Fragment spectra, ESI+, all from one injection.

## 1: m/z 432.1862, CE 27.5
69.0341 <40> <C4H5O+>, 81.0340 <34> <C5H5O+>, 85.0289 <100> <C4H5O2+>, 87.0081 <50> <C3H3O3+>, 97.0286 <47> <C5H5O2+>,
99.0443 <19> <C5H7O2+>, 105.0184 <37> <C3H5O4+>, 107.0493 <37>, 109.0285 <26> <C6H5O2+>, 127.0390 <53> <C6H7O3+>,
131.0853 <23>, 145.0493 <17> <C6H9O4+>, 149.0959 <27> <C10H13O+>, 159.0284 <15> <C6H7O5+>
Call: Level 3: C19H26O10 | [M+NH4]+ | Cc1cc(OC2OC(COC(=O)CC(=O)O)C(O)C(O)C2O)c(C(C)C)cc1O or isomer. Class: Prenol lipids.

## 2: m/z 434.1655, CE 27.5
69.0342 <5> <C4H5O+>, 81.0341 <6> <C5H5O+>, 83.0497 <11> <C5H7O+>, 85.0289 <9> <C4H5O2+>, 97.0288 <6> <C5H5O2+>,
109.0287 <5> <C6H5O2+>, 127.0390 <7> <C6H7O3+>, 131.0492 <8> <C9H7O+>, 137.0233 <100> <C7H5O3+>, 151.0753 <4> <C9H11O2+>
Call: C18H28NO11+; most likely C18H24O11 as [M+NH4]+. No structure assigned. Confidence 0.99.

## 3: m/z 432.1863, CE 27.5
57.0343 <47> <C3H5O+>, 69.0341 <100> <C4H5O+>, 73.0290 <27> <C3H5O2+>, 85.0289 <71> <C4H5O2+>, 87.0445 <58> <C4H7O2+>,
97.0287 <67> <C5H5O2+>, 107.0494 <7> <C7H7O+>, 115.0391 <61> <C5H7O3+>, 121.0649 <42> <C8H9O+>, 127.0388 <7> <C6H7O3+>,
133.0495 <57> <C5H9O4+>, 145.0495 <7> <C6H9O4+>, 150.0761 <10> <C5H12NO4+>, 283.0604 <8>
Call: C19H30NO10+; most likely C19H26O10 as [M+NH4]+. No structure assigned. Confidence 0.96.
Ranked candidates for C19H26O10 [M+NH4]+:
  C=Cc1ccc(OC2OC(COC3OCC(O)(CO)C3O)C(O)C(O)C2O)cc1 51%
  other 49%

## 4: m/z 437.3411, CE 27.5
81.0704 <15> <C6H9+>, 93.0704 <11> <C7H9+>, 95.0859 <29> <C7H11+>, 105.0701 <12> <C8H9+>, 107.0857 <16> <C8H11+>,
109.1013 <20> <C8H13+>, 119.0858 <11> <C9H11+>, 121.1015 <14> <C9H13+>, 133.1012 <11> <C10H13+>, 135.1169 <17> <C10H15+>,
161.0959 <30> <C11H13O+>, 191.1794 <53> <C14H23+>, 231.1376 <42> <C15H19O2+>, 437.3410 <100> <C30H45O2+ (precursor)>
Call: Composition C30H45O2+; not identified further. Confidence 1.00.

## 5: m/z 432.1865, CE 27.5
57.0343 <45> <C3H5O+>, 59.0498 <6> <C3H7O+>, 61.0290 <6> <C2H5O2+>, 69.0342 <100> <C4H5O+>, 73.0290 <25> <C3H5O2+>,
85.0289 <77> <C4H5O2+>, 87.0445 <58> <C4H7O2+>, 97.0287 <70> <C5H5O2+>, 115.0391 <70> <C5H7O3+>, 121.0648 <44> <C8H9O+>,
133.0495 <64> <C5H9O4+>, 150.0761 <13> <C5H12NO4+>, 283.0601 <9>, 313.0702 <7>
Call: C19H30NO10+; most likely C19H26O10 as [M+NH4]+. No structure assigned. Confidence 0.96.
Ranked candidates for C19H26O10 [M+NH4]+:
  C=Cc1ccc(OC2OC(COC3OCC(O)(CO)C3O)C(O)C(O)C2O)cc1 51%
  other 49%

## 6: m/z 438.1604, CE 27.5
56.0502 <12> <C3H6N+>, 84.0449 <100> <C4H6NO+>, 102.0551 <5> <C4H8NO2+>, 116.0707 <51> <C5H10NO2+>, 130.0499 <33> <C5H8NO3+>,
145.0494 <9> <C6H9O4+>, 148.0601 <8> <C5H10NO4+>, 162.0759 <53> <C6H12NO4+>
Call: Composition C17H28NO12+; not identified further. Likely class: Carboxylic acids and derivatives. Confidence 0.95.

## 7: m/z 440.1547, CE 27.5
81.0340 <7> <C5H5O+>, 85.0290 <4> <C4H5O2+>, 97.0287 <5> <C5H5O2+>, 117.0337 <5> <C8H5O+>, 135.0440 <17> <C8H7O2+>,
145.0284 <15> <C9H5O2+>, 147.0439 <5> <C9H7O2+>, 163.0388 <100> <C9H7O3+>, 325.0914 <13> <C15H17O8+ loss of C5H9NO2>
Call: C20H26NO10+; most likely C20H22O10 as [M+NH4]+. No structure assigned. Confidence 0.98.

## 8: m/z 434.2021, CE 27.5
69.0342 <43> <C4H5O+>, 69.0706 <67> <C5H9+>, 81.0340 <46> <C5H5O+>, 85.0290 <100> <C4H5O2+>, 87.0082 <55> <C3H3O3+>,
97.0288 <72> <C5H5O2+>, 99.0443 <21> <C5H7O2+>, 105.0186 <38> <C3H5O4+>, 109.0287 <42> <C6H5O2+>, 123.1168 <25> <C9H15+>,
127.0390 <59> <C6H7O3+>, 145.0496 <21> <C6H9O4+>, 151.1117 <25> <C10H15O+>, 159.0287 <20> <C6H7O5+>
Call: C19H32NO10+; most likely C19H28O10 as [M+NH4]+. No structure assigned. Confidence 0.97.

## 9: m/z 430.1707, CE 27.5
53.0393 <13> <C4H5+>, 69.0342 <40> <C4H5O+>, 81.0340 <43> <C5H5O+>, 85.0289 <100> <C4H5O2+>, 87.0082 <53> <C3H3O3+>,
97.0288 <55> <C5H5O2+>, 99.0445 <16> <C5H7O2+>, 105.0186 <40> <C3H5O4+>, 109.0286 <31> <C6H5O2+>, 119.0855 <25>,
127.0390 <53> <C6H7O3+>, 145.0498 <26> <C6H9O4+>, 147.1168 <67>, 159.0288 <21> <C6H7O5+>
Call: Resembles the [M+NH4]+ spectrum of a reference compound (Cc1cc(OC2OC(COC(=O)CC(=O)O)C(O)C(O)C2O)c(C(C)C)cc1O, m/z 432.1864); the precursor differs by -H2. Ion C19H28NO10+, neutral C19H24O10. The scaffold is a hypothesis.

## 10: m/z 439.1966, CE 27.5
69.0342 <21> <C4H5O+>, 81.0339 <18> <C5H5O+>, 81.0704 <21> <C6H9+>, 85.0290 <29> <C4H5O2+>, 91.0547 <19> <C7H7+>,
97.0288 <20> <C5H5O2+>, 105.0701 <41> <C8H9+>, 107.0494 <32> <C7H7O+>, 119.0857 <56> <C9H11+>, 131.0854 <43> <C10H11+>,
133.1011 <41> <C10H13+>, 163.0388 <32> <C9H7O3+>, 173.1321 <30> <C13H17+>, 175.1480 <100> <C13H19+>
Call: Composition C22H31O9+; not identified further. Confidence 0.96.

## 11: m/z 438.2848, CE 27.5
55.0551 <100> <C4H7+>, 67.0549 <40> <C5H7+>, 81.0704 <43> <C6H9+>, 83.0861 <54> <C6H11+>, 91.0546 <48> <C7H7+>,
97.1018 <75> <C7H13+>, 105.0701 <42> <C8H9+>, 107.0859 <40> <C8H11+>, 125.0962 <56> <C8H13O+>, 189.1115 <38> <C9H17O4+>,
215.1428 <48> <C15H19O+>, 367.2261 <44> <C24H31O3+ loss of H9NO3>, 385.2351 <45>, 403.2452 <56>
Call: C24H40NO6+; most likely C24H36O6 as [M+NH4]+. No structure assigned. Confidence 0.90.

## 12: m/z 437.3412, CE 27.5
55.0551 <16> <C4H7+>, 69.0706 <22> <C5H9+>, 81.0705 <14> <C6H9+>, 83.0497 <16> <C5H7O+>, 83.0861 <10> <C6H11+>,
95.0858 <19> <C7H11+>, 107.0861 <12> <C8H11+>, 119.0857 <15> <C9H11+>, 121.1013 <9> <C9H13+>, 183.1171 <10> <C14H15+>,
215.1426 <14> <C15H19O+>, 353.2845 <9> <C25H37O+ loss of C5H8O>, 419.3304 <9> <C30H43O+ loss of H2O>, 437.3409 <100> <C30H45O2+ (precursor)>
Call: Composition C30H45O2+; not identified further. Confidence 1.00.

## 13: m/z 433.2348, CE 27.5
57.0343 <24> <C3H5O+>, 67.0549 <83> <C5H7+>, 79.0547 <62> <C6H7+>, 81.0704 <84> <C6H9+>, 91.0546 <33> <C7H7+>,
93.0702 <80> <C7H9+>, 95.0859 <78> <C7H11+>, 98.9845 <90> <H4O4P+>, 107.0858 <39> <C8H11+>, 109.1015 <28> <C8H13+>,
121.1014 <31> <C9H13+>, 135.1168 <23> <C10H15+>, 261.2205 <39>, 335.2573 <100> <C21H35O3+ loss of H3PO4>
Call: C21H38O7P+; most likely C21H37O7P as [M+H]+. No structure assigned. Likely class: Glycerophospholipids. Confidence 0.92.

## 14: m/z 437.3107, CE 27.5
55.0551 <38> <C4H7+>, 57.0707 <12> <C4H9+>, 67.0549 <53> <C5H7+>, 69.0706 <55> <C5H9+>, 81.0704 <79> <C6H9+>,
83.0861 <50> <C6H11+>, 85.0291 <12> <C4H5O2+>, 95.0859 <100> <C7H11+>, 97.1015 <31> <C7H13+>, 109.1015 <45> <C8H13+>,
123.1168 <17> <C9H15+>, 257.2471 <53> <C16H33O2+ loss of C6H12O6>, 267.0897 <10>, 285.1010 <12>
Call: C22H45O8+; most likely C22H44O8 as [M+H]+. No structure assigned. Likely class: Fatty Acyls. Confidence 0.92.

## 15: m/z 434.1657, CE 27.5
81.0340 <6> <C5H5O+>, 83.0497 <11> <C5H7O+>, 85.0289 <9> <C4H5O2+>, 97.0287 <6> <C5H5O2+>, 103.0545 <7> <C8H7+>,
127.0390 <6> <C6H7O3+>, 131.0490 <21> <C9H7O+>, 137.0233 <100> <C7H5O3+>, 137.0592 <5> <C8H9O2+>, 151.0751 <4> <C9H11O2+>,
163.0750 <9> <C10H11O2+>, 255.1223 <8> <C13H19O5+ loss of C5H9NO6>
Call: C18H28NO11+; most likely C18H24O11 as [M+NH4]+. No structure assigned. Confidence 0.99.

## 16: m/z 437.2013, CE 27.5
69.0342 <8> <C4H5O+>, 71.0497 <31> <C4H7O+>, 73.0653 <9> <C4H9O+>, 79.0547 <11> <C6H7+>, 81.0339 <11> <C5H5O+>,
81.0704 <43> <C6H9+>, 85.0288 <14> <C4H5O2+>, 93.0702 <26> <C7H9+>, 97.0286 <7> <C5H5O2+>, 107.0856 <22> <C8H11+>,
135.0437 <9> <C8H7O2+>, 135.1166 <33> <C10H15+>, 153.1271 <100> <C10H17O+>, 163.0386 <38> <C9H7O3+>
Call: C19H33O11+; most likely C19H32O11 as [M+H]+. No structure assigned. Confidence 0.96.

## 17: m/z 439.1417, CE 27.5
96.9222 <3>, 277.0889 <44> <C9H18NaO8+ loss of C6H10O5>, 439.1414 <100> <C15H28NaO13+ (precursor)>
Call: C15H28NaO13+; most likely C15H28O13 as [M+Na]+. No structure assigned. Likely class: Glycerolipids. Confidence 0.96.

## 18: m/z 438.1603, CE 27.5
56.0503 <13> <C3H6N+>, 84.0449 <100> <C4H6NO+>, 85.0291 <4> <C4H5O2+>, 116.0707 <61> <C5H10NO2+>, 130.0498 <34> <C5H8NO3+>,
145.0494 <9> <C6H9O4+>, 162.0759 <60> <C6H12NO4+>
Call: Composition C17H28NO12+; not identified further. Likely class: Carboxylic acids and derivatives. Confidence 0.95.

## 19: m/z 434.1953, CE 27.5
67.0549 <21> <C5H7+>, 71.0862 <13> <C5H11+>, 76.0221 <87> <C2H6NS+>, 84.0449 <25> <C4H6NO+>, 89.0059 <17> <C3H5OS+>,
109.1013 <17> <C8H13+>, 116.0167 <17> <C4H6NOS+>, 127.1117 <25> <C8H15O+>, 159.0836 <100> <C8H15OS+>, 162.0217 <21> <C5H8NO3S+>,
179.0481 <21> <C5H11N2O3S+>, 202.1257 <13> <C10H20NOS+>, 287.1416 <48> <C13H23N2O3S+ loss of C5H9NO4>, 359.1628 <13> <C16H27N2O5S+ loss of C2H5NO2>
Call: C18H32N3O7S+; most likely C18H31N3O7S as [M+H]+. No structure assigned. Confidence 0.96.
Ranked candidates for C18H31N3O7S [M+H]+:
  CCCCCC(=O)CCSCC(NC(=O)CCC(N)C(=O)O)C(=O)NCC(=O)O (in silico) 21%
  other 79%

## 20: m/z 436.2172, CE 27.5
69.0343 <6> <C4H5O+>, 69.0706 <5> <C5H9+>, 71.0498 <28> <C4H7O+>, 73.0654 <8> <C4H9O+>, 79.0548 <8> <C6H7+>,
81.0704 <37> <C6H9+>, 85.0288 <9> <C4H5O2+>, 87.0080 <7> <C3H3O3+>, 93.0702 <24> <C7H9+>, 95.0857 <7> <C7H11+>,
107.0857 <22> <C8H11+>, 109.1014 <7> <C8H13+>, 135.1167 <32> <C10H15+>, 153.1272 <100> <C10H17O+>
Call: C19H34NO10+; most likely C19H30O10 as [M+NH4]+. No structure assigned. Confidence 0.99.

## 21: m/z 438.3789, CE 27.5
57.0707 <100> <C4H9+>, 69.0705 <10> <C5H9+>, 71.0862 <76> <C5H11+>, 85.1017 <40> <C6H13+>, 89.0602 <97>,
92.0866 <6>, 133.0858 <40>, 177.1115 <9>, 239.1487 <38> <C10H23O6+ loss of C13H29N>, 421.3520 <62> <C23H49O6+ loss of NH3>
Call: C23H52NO6+; most likely C23H48O6 as [M+NH4]+. No structure assigned. Likely class: Organooxygen compounds. Confidence 0.98.
Ranked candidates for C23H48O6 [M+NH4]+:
  2-[2-[2-[2-(2-tridecoxyethoxy)ethoxy]ethoxy]ethoxy]ethanol, CCCCCCCCCCCCCOCCOCCOCCOCCOCCO 30%
  other 70%

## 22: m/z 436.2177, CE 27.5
69.0342 <44> <C4H5O+>, 81.0340 <30> <C5H5O+>, 81.0704 <93> <C6H9+>, 85.0289 <100> <C4H5O2+>, 87.0081 <57>,
93.0702 <86> <C7H9+>, 95.0859 <42> <C7H11+>, 97.0287 <46> <C5H5O2+>, 105.0185 <50>, 107.0858 <91> <C8H11+>,
109.0286 <29> <C6H5O2+>, 127.0389 <54> <C6H7O3+>, 135.1167 <43> <C10H15+>, 145.0494 <29> <C6H9O4+>
Call: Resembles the [M+NH4]+ spectrum of 2-[(2E)-4-hydroxy-3,7-dimethylocta-2,6-dienoxy]-6-(hydroxymethyl)oxane-3,4,5-triol (CC(C)=CCC(O)C(C)=CCOC1OC(CO)C(O)C(O)C1O, m/z 350.2173); the precursor differs by +C3H2O3. Formula C19H30O10, [M+NH4]+. Treat the relationship as a lead only.

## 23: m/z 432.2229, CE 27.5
103.0545 <6> <C8H7+>, 120.0808 <100>, 166.0861 <27> <C9H12NO2+>
Call: Precursor ion composition C20H34NO9+; no structure assigned.

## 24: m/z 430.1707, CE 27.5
53.0393 <13> <C4H5+>, 69.0342 <40> <C4H5O+>, 81.0340 <43> <C5H5O+>, 85.0289 <100> <C4H5O2+>, 87.0082 <53> <C3H3O3+>,
97.0288 <55> <C5H5O2+>, 99.0445 <16> <C5H7O2+>, 105.0186 <40> <C3H5O4+>, 109.0286 <31> <C6H5O2+>, 119.0855 <25>,
127.0390 <53> <C6H7O3+>, 145.0498 <26> <C6H9O4+>, 147.1168 <67>, 159.0288 <21> <C6H7O5+>
Call: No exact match. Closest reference: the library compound, Cc1cc(OC2OC(COC(=O)CC(=O)O)C(O)C(O)C2O)c(C(C)C)cc1O ([M+NH4]+ 432.1864), shifted by -2.0157 (-H2). That gives C19H24O10 ([M+NH4]+). The scaffold is a hypothesis.

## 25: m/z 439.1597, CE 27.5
69.0342 <11> <C4H5O+>, 91.0546 <7> <C7H7+>, 97.0288 <17> <C5H5O2+>, 119.0492 <21> <C8H7O+>, 147.0440 <100> <C9H7O2+>,
309.0964 <6> <C15H17O7+ loss of C6H10O3>
Call: C21H27O10+; most likely C21H26O10 as [M+H]+. No structure assigned. Likely class: Cinnamic acids and derivatives. Confidence 0.83.
Ranked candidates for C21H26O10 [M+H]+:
  O=C(C=Cc1ccc(O)cc1)OC1C(OC2CC=CC(O)C2O)OC(CO)C(O)C1O 13%
  CC1CC(OC2OC(COC(=O)C=Cc3ccc(O)cc3)C(O)C(O)C2O)CC(=O)O1 (in silico) 6%
  other 81%

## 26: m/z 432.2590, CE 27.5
55.0550 <41> <C4H7+>, 83.0497 <9> <C5H7O+>, 105.0701 <8> <C8H9+>, 107.0857 <12> <C8H11+>, 119.0856 <12> <C9H11+>,
125.0596 <20> <C7H9O2+>, 133.1010 <12> <C10H13+>, 135.0802 <16> <C9H11O+>, 149.0959 <12> <C10H13O+>, 161.0959 <14> <C11H13O+>,
163.0387 <18> <C9H7O3+>, 179.1063 <42> <C11H15O2+>, 217.1584 <33> <C15H21O+>, 235.1689 <100> <C15H23O2+ loss of C6H15NO6>
Call: C21H38NO8+; most likely C21H34O8 as [M+NH4]+. No structure assigned. Likely class: Prenol lipids. Confidence 0.99.

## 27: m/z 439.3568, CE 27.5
81.0704 <12> <C6H9+>, 95.0859 <11> <C7H11+>, 107.0856 <6> <C8H11+>, 109.1014 <6> <C8H13+>, 157.1009 <6> <C12H13+>,
159.1165 <7> <C12H15+>, 171.1167 <7> <C13H15+>, 185.0961 <6> <C13H13O+>, 185.1321 <7> <C14H17+>, 199.1119 <6> <C14H15O+>,
241.1945 <14> <C18H25+ loss of C12H22O2>, 283.2051 <14> <C20H27O+ loss of C10H20O>, 297.2216 <5> <C21H29O+ loss of C9H18O>, 439.3564 <100> <C30H47O2+ (precursor)>
Call: Composition C30H47O2+; not identified further. Confidence 1.00.
Ranked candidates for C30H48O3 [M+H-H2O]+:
  Betulinic Acid, C=C(C)C1CCC2(C(=O)O)CCC3(C)C(CCC4C5(C)CCC(O)C(C)(C)C5CCC43C)C12 14%
  other 86%

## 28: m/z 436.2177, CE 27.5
69.0341 <28> <C4H5O+>, 81.0340 <20> <C5H5O+>, 85.0289 <62> <C4H5O2+>, 87.0081 <38>, 91.0546 <23> <C7H7+>,
93.0702 <79> <C7H9+>, 95.0858 <25> <C7H11+>, 97.0287 <32> <C5H5O2+>, 105.0185 <34>, 107.0858 <100> <C8H11+>,
109.0286 <16> <C6H5O2+>, 127.0389 <38> <C6H7O3+>, 135.1167 <32> <C10H15+>, 145.0496 <17> <C6H9O4+>
Call: Level 3: related to the [M+NH4]+ ion of 2-[(2E)-4-hydroxy-3,7-dimethylocta-2,6-dienoxy]-6-(hydroxymethyl)oxane-3,4,5-triol, CC(C)=CCC(O)C(C)=CCOC1OC(CO)C(O)C(O)C1O, with +C3H2O3 (+86.0004 Da). Formula C19H30O10, [M+NH4]+. Likely change: a malonyl group added. The scaffold is a hypothesis.

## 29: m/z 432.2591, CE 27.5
55.0550 <43> <C4H7+>, 83.0497 <10> <C5H7O+>, 85.0289 <8> <C4H5O2+>, 95.0494 <8> <C6H7O+>, 107.0858 <9> <C8H11+>,
119.0855 <11> <C9H11+>, 125.0597 <21> <C7H9O2+>, 133.1011 <11> <C10H13+>, 135.0803 <15> <C9H11O+>, 149.0961 <10> <C10H13O+>,
161.0959 <16> <C11H13O+>, 179.1064 <45> <C11H15O2+>, 217.1584 <43> <C15H21O+>, 235.1689 <100> <C15H23O2+ loss of C6H15NO6>
Call: C21H38NO8+; most likely C21H34O8 as [M+NH4]+. No structure assigned. Likely class: Prenol lipids. Confidence 0.99.

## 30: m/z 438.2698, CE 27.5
67.0549 <41> <C5H7+>, 79.0547 <37> <C6H7+>, 81.0704 <100> <C6H9+>, 91.0546 <23> <C7H7+>, 93.0703 <89> <C7H9+>,
95.0860 <45> <C7H11+>, 107.0857 <51> <C8H11+>, 109.0651 <32> <C7H9O+>, 109.1014 <23> <C8H13+>, 121.1013 <36> <C9H13+>,
127.0754 <47> <C7H11O2+>, 163.1483 <41> <C12H19+>, 223.1691 <73> <C14H23O2+>, 241.1783 <24>
Call: C20H40NO9+ fits the precursor and fragments; [M+NH4]+ of C20H36O9. Structure not assigned.

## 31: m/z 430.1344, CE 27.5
69.0342 <13> <C4H5O+>, 81.0340 <9> <C5H5O+>, 85.0289 <23> <C4H5O2+>, 87.0082 <12> <C3H3O3+>, 97.0288 <14> <C5H5O2+>,
105.0183 <6> <C3H5O4+>, 109.0288 <9> <C6H5O2+>, 119.0492 <13> <C8H7O+>, 121.0285 <100> <C7H5O2+>, 127.0390 <13> <C6H7O3+>,
137.0233 <14> <C7H5O3+>, 145.0493 <6> <C6H9O4+>, 147.0439 <59> <C9H7O2+>, 283.0809 <8> <C13H15O7+ loss of C5H9NO4>
Call: C18H24NO11+; most likely C18H20O11 as [M+NH4]+. No structure assigned. Likely class: Organooxygen compounds. Confidence 0.92.
Ranked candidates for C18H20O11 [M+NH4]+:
  O=C(O)C=Cc1ccc(OC2OC(COC(=O)CC(=O)O)C(O)C(O)C2O)cc1 (in silico) 19%
  other 81%

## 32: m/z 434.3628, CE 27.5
69.0705 <29> <C5H9+>, 81.0704 <66> <C6H9+>, 93.0702 <45> <C7H9+>, 95.0860 <100> <C7H11+>, 105.0701 <30> <C8H9+>,
107.0859 <66> <C8H11+>, 109.1014 <41> <C8H13+>, 119.0855 <42> <C9H11+>, 121.1011 <46> <C9H13+>, 123.1167 <29> <C9H15+>,
133.1011 <57> <C10H13+>, 147.1166 <30> <C11H15+>, 193.1221 <31> <C12H17O2+>, 399.3250 <31> <C27H43O2+ loss of H2O + NH3>
Call: Level 4: C27H48NO3+.

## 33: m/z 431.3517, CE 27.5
81.0704 <66> <C6H9+>, 93.0703 <33> <C7H9+>, 95.0859 <100> <C7H11+>, 107.0856 <44> <C8H11+>, 109.1014 <67> <C8H13+>,
121.1012 <51> <C9H13+>, 123.1169 <28> <C9H15+>, 133.1012 <25> <C10H13+>, 135.1165 <36> <C10H15+>, 137.1322 <25> <C10H17+>,
149.1323 <36> <C11H17+>, 205.1951 <30> <C15H25+>, 327.3032 <29>, 345.3153 <37> <C24H41O+ loss of C4H6O2>
Call: Composition C28H47O3+; not identified further. Confidence 0.98.

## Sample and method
Study organism: Alsophila spinulosa
Instrument: Q Exactive
Dataset: Reference metabolome of Alsophila spinulosa, several tissues, redundant spectra removed
